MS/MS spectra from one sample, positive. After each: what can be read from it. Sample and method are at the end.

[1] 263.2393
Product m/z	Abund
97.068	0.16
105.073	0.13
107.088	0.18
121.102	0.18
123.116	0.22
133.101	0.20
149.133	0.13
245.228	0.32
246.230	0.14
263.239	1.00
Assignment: Ion formula C18H31O+; adduct and structure open. Confidence 1.00. tR 6.2 min.
Annotated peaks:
263.239: C18H31O+ (precursor)
245.228: C18H29+
149.133: C11H17+
133.101: C10H13+
123.116: C9H15+
121.102: C9H13+
107.088: C8H11+
105.073: C8H9+

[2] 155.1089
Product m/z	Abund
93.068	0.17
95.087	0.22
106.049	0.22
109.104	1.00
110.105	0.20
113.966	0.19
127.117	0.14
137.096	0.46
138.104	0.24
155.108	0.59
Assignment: Likely formula C9H14O2 ([M+H]+, ion C9H15O2+). Confidence 0.94. tR 4.3 min.
Structure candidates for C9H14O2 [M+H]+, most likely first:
2-nonen-4-olide, CCCCCC1C=CC(=O)O1, p=0.43
2-butan-2-yl-2,3-dihydropyran-6-one, CCC(C)C1CC=CC(=O)O1, p=0.05
2-butyl-3-methyl-2H-furan-5-one, CCCCC1OC(=O)C=C1C, p=0.03
something else, p=0.49
Annotated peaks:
155.108: C9H15O2+ (precursor)
137.096: C9H13O+
109.104: C8H13+
95.087: C7H11+

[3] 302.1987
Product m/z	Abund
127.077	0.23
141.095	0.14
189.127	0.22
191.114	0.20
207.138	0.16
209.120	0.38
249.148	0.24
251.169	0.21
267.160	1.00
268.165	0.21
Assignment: Ion formula C15H28NO5+; adduct and structure open. Confidence 0.96. tR 3.1 min.
Annotated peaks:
267.160: C15H23O4+
249.148: C15H21O3+
209.120: C12H17O3+
207.138: C13H19O2+
127.077: C7H11O2+

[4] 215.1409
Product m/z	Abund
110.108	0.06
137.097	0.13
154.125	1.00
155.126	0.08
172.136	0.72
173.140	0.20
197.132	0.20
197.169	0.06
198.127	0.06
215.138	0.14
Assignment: Likely formula C10H18N2O3 ([M+H]+, ion C10H19N2O3+). Confidence 0.94. tR 2.5 min.
Structure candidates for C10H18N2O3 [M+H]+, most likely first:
Dethiobiotin, CC1NC(=O)NC1CCCCCC(=O)O, p=0.37
2-[1-[(carbamoylamino)methyl]cyclohexyl]acetic acid, NC(=O)NCC1(CC(=O)O)CCCCC1, p=0.16
something else, p=0.47
Annotated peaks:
197.132: C10H17N2O2+
172.136: C9H18NO2+
154.125: C9H16NO+
137.097: C9H13O+

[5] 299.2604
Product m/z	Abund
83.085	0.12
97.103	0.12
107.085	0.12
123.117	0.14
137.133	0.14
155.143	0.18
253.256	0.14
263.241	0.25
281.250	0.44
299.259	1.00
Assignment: Ion formula C18H35O3+; adduct and structure open. Confidence 0.99. tR 5.6 min.
Annotated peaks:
299.259: C18H35O3+ (precursor)
281.250: C18H33O2+
263.241: C18H31O+
253.256: C17H33O+
155.143: C10H19O+
137.133: C10H17+
123.117: C9H15+
107.085: C8H11+
97.103: C7H13+
83.085: C6H11+

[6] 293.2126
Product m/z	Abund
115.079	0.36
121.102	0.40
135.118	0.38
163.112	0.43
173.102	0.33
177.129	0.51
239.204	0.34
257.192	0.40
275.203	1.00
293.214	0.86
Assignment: Ion formula C18H29O3+; adduct and structure open. Confidence 0.92. tR 5.0 min.
Annotated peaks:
293.214: C18H29O3+ (precursor)
275.203: C18H27O2+
257.192: C18H25O+
239.204: C15H27O2+
177.129: C12H17O+
163.112: C11H15O+
135.118: C10H15+
121.102: C9H13+

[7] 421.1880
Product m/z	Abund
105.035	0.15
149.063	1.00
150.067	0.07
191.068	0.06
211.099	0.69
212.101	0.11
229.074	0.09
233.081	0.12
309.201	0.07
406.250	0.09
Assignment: Ion formula C22H29O8+; adduct and structure open. Likely class: Benzene and substituted derivatives. Confidence 1.00. tR 3.3 min.
Annotated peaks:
233.081: C13H13O4+
229.074: C10H13O6+
211.099: C11H15O4+
149.063: C9H9O2+
105.035: C7H5O+

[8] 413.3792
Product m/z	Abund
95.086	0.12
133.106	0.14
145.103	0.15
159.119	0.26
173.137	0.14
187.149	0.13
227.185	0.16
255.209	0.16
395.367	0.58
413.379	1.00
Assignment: Ion formula C29H49O+; adduct and structure open. Likely class: Steroids and steroid derivatives. Confidence 0.98. tR 6.9 min.
Annotated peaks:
413.379: C29H49O+ (precursor)
395.367: C29H47+
187.149: C14H19+
159.119: C12H15+
145.103: C11H13+
95.086: C7H11+

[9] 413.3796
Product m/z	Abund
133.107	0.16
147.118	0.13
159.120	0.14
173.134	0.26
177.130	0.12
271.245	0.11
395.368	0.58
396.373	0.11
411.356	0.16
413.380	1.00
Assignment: Ion formula C29H49O+; adduct and structure open. Likely class: Steroids and steroid derivatives. Confidence 0.99. tR 8.6 min.
Structure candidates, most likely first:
Ikshusterol, CCC(CCC(C)C1CCC2C3C(O)C=C4CC(O)CCC4(C)C3CCC12C)C(C)C as [M+H-H2O]+, p=0.07
CC(C)CCCC(C)C1CCC2C3=CC=C4CCC(O)CCC4(C)C(CCC21C)C3 as [M+H]+, p=0.04
something else, p=0.89
Annotated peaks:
413.380: C29H49O+ (precursor)
395.368: C29H47+
271.245: C20H31+
177.130: C12H17O+
173.134: C13H17+
159.120: C12H15+
147.118: C11H15+

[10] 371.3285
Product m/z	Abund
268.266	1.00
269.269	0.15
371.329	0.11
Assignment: Ion formula C21H43N2O3+; adduct and structure open. Confidence 0.99. tR 5.3 min.
Annotated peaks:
371.329: C21H43N2O3+ (precursor)
268.266: C17H34NO+

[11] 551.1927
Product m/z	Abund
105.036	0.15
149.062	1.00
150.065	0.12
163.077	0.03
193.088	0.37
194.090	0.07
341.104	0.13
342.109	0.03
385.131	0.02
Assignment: Likely formula C30H30O10 ([M+H]+, ion C30H31O10+). Likely class: Benzene and substituted derivatives. Confidence 0.97. tR 6.1 min.
Structure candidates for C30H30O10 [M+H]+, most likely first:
O=C(OCCOCCOC(=O)c1ccccc1C(=O)OCCOCCOC(=O)c1ccccc1)c1ccccc1 (in silico), p=0.22
something else, p=0.78
Annotated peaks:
341.104: C19H17O6+
193.088: C11H13O3+
149.062: C9H9O2+
105.036: C7H5O+

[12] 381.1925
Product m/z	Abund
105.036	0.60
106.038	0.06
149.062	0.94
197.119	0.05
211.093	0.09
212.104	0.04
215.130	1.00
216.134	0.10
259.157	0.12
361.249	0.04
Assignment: Likely formula C20H28O7 ([M+H]+, ion C20H29O7+). Likely class: Benzene and substituted derivatives. Confidence 0.94. tR 5.0 min.
Structure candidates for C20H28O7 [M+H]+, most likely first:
O=C(O)CCCCCCCC(=O)OCCOCCOC(=O)c1ccccc1 (in silico), p=0.20
something else, p=0.80
Annotated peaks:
259.157: C13H23O5+
215.130: C11H19O4+
197.119: C11H17O3+
149.062: C9H9O2+
105.036: C7H5O+

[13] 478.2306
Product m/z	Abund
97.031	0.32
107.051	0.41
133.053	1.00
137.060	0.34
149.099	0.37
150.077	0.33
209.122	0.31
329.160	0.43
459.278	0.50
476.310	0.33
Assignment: Ion formula C21H36NO11+; adduct and structure open. Confidence 0.97. tR 2.5 min.
Annotated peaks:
329.160: C16H25O7+
150.077: C5H12NO4+
137.060: C8H9O2+
107.051: C7H7O+
97.031: C5H5O2+

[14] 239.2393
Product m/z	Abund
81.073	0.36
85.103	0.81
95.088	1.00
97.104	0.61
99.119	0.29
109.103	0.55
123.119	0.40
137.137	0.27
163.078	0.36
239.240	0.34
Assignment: Ion formula C16H31O+; adduct and structure open. Likely class: Fatty Acyls. Confidence 1.00. tR 7.6 min.
Annotated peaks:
239.240: C16H31O+ (precursor)
123.119: C9H15+
109.103: C8H13+
99.119: C7H15+
95.088: C7H11+
85.103: C6H13+

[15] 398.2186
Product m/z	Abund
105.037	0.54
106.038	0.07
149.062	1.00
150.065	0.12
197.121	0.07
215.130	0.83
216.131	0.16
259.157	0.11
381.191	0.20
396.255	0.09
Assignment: Likely formula C20H28O7 ([M+NH4]+, ion C20H32NO7+). Likely class: Benzene and substituted derivatives. Confidence 0.95. tR 5.0 min.
Structure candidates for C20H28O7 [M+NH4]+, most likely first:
O=C(O)CCCCCCCC(=O)OCCOCCOC(=O)c1ccccc1 (in silico), p=0.14
something else, p=0.86
Annotated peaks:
381.191: C20H29O7+
259.157: C13H23O5+
215.130: C11H19O4+
149.062: C9H9O2+

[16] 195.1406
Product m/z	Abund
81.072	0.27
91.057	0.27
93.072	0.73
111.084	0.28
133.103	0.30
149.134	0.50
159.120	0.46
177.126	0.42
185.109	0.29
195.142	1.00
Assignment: Ion formula C12H19O2+; adduct and structure open. Confidence 0.93. tR 4.2 min.
Annotated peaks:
195.142: C12H19O2+ (precursor)
159.120: C12H15+
149.134: C11H17+
133.103: C10H13+
93.072: C7H9+
91.057: C7H7+
81.072: C6H9+

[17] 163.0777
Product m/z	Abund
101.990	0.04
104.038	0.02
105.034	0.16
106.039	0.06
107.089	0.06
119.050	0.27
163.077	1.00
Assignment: Ion formula C10H11O2+; adduct and structure open. Possibly formed in the source. Confidence 1.00. tR 5.7 min.
Annotated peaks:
163.077: C10H11O2+ (precursor)
119.050: C8H7O+
105.034: C7H5O+

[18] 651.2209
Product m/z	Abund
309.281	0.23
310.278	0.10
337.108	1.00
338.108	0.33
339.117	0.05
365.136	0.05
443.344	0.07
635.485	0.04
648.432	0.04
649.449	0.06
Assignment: Ion formula C36H36NaO10+; adduct and structure open. Confidence 0.98. tR 7.8 min.

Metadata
Sample origin: Homo sapiens
Acquired on: maXis
Preparation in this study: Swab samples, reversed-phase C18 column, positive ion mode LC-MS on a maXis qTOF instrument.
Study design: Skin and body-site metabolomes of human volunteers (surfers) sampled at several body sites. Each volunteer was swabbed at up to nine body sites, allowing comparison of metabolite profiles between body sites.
This injection: material: swab, nose; method: C18 column, positive mode, maXis
Study: Surferbiome Morocco
